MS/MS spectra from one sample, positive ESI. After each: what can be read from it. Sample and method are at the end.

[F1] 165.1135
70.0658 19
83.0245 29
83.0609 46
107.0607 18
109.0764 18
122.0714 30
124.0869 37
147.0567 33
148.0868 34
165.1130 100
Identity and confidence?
The ion is C8H13N4+. Estimated probability 0.96. Retention time: 861 s.
Peak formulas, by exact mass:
  70.0658 = C4H8N+ (loss of C4H5N3)
  83.0609 = C4H7N2+ (loss of C4H6N2)
  107.0607 = C6H7N2+ (loss of C2H6N2)
  109.0764 = C6H9N2+ (loss of C2H4N2)
  122.0714 = C6H8N3+ (loss of C2H5N)
  124.0869 = C6H10N3+ (loss of C2H3N)
  148.0868 = C8H10N3+ (loss of NH3)
  165.1130 = C8H13N4+ (precursor)

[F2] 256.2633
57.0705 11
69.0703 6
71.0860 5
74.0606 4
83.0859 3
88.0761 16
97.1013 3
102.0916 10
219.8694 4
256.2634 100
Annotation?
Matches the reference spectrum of Palmitamide. Formula C16H33NO, ion [M+H]+, structure CCCCCCCCCCCCCCCC(N)=O. In shorthand, FA 16:0 amide. Chain isomers are possible. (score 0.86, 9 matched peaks). Retention time: 872 s.
Peak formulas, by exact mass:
  57.0705 = C4H9+
  69.0703 = C5H9+
  71.0860 = C5H11+
  74.0606 = C3H8NO+
  83.0859 = C6H11+
  88.0761 = C4H10NO+
  97.1013 = C7H13+
  102.0916 = C5H12NO+
  256.2634 = C16H34NO+ (precursor)

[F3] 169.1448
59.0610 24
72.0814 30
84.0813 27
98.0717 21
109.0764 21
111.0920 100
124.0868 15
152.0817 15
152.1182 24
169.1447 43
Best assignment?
The ion is C8H17N4+. Estimated probability 0.98. Retention time: 866 s.
Peak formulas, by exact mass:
  59.0610 = C2H7N2+
  72.0814 = C4H10N+ (loss of C4H7N3)
  84.0813 = C5H10N+ (loss of C3H7N3)
  98.0717 = C4H8N3+ (loss of C4H9N)
  109.0764 = C6H9N2+ (loss of C2H8N2)
  111.0920 = C6H11N2+ (loss of C2H6N2)
  124.0868 = C6H10N3+ (loss of C2H7N)
  152.1182 = C8H14N3+ (loss of NH3)
  169.1447 = C8H17N4+ (precursor)

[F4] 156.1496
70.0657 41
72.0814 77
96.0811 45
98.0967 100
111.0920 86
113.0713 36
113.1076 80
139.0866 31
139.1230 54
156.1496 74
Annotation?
Ion formula probably C8H18N3+. Estimated probability 0.76. Retention time: 879 s.
Peak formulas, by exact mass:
  70.0657 = C4H8N+ (loss of C4H10N2)
  72.0814 = C4H10N+ (loss of C4H8N2)
  96.0811 = C6H10N+ (loss of C2H8N2)
  98.0967 = C6H12N+ (loss of C2H6N2)
  111.0920 = C6H11N2+ (loss of C2H7N)
  113.1076 = C6H13N2+ (loss of C2H5N)
  139.1230 = C8H15N2+ (loss of NH3)
  156.1496 = C8H18N3+ (precursor)

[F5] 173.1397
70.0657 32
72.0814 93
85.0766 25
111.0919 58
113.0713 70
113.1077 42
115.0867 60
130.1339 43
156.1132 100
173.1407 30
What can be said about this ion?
The ion is C7H17N4O+. Estimated probability 0.98. Retention time: 858 s.
Peak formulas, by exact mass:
  70.0657 = C4H8N+
  72.0814 = C4H10N+
  85.0766 = C4H9N2+ (loss of C3H8N2O)
  111.0919 = C6H11N2+ (loss of CH6N2O)
  113.0713 = C5H9N2O+ (loss of C2H8N2)
  113.1077 = C6H13N2+ (loss of CH4N2O)
  115.0867 = C5H11N2O+ (loss of C2H6N2)
  130.1339 = C6H16N3+ (loss of HNCO)
  156.1132 = C7H14N3O+ (loss of NH3)
  173.1407 = C7H17N4O+ (precursor)

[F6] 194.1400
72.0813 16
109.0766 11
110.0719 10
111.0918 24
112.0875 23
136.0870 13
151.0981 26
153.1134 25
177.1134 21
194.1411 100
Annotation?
The ion is C9H16N5+. Estimated probability 0.99. Retention time: 877 s.
Peak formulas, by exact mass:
  72.0813 = C4H10N+
  109.0766 = C6H9N2+ (loss of C3H7N3)
  110.0719 = C5H8N3+ (loss of C4H8N2)
  111.0918 = C6H11N2+ (loss of C3H5N3)
  112.0875 = C5H10N3+ (loss of C4H6N2)
  136.0870 = C7H10N3+ (loss of C2H6N2)
  151.0981 = C7H11N4+ (loss of C2H5N)
  153.1134 = C7H13N4+ (loss of C2H3N)
  194.1411 = C9H16N5+ (precursor)

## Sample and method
Instrument: Q Exactive HF
Run type: blank
Study: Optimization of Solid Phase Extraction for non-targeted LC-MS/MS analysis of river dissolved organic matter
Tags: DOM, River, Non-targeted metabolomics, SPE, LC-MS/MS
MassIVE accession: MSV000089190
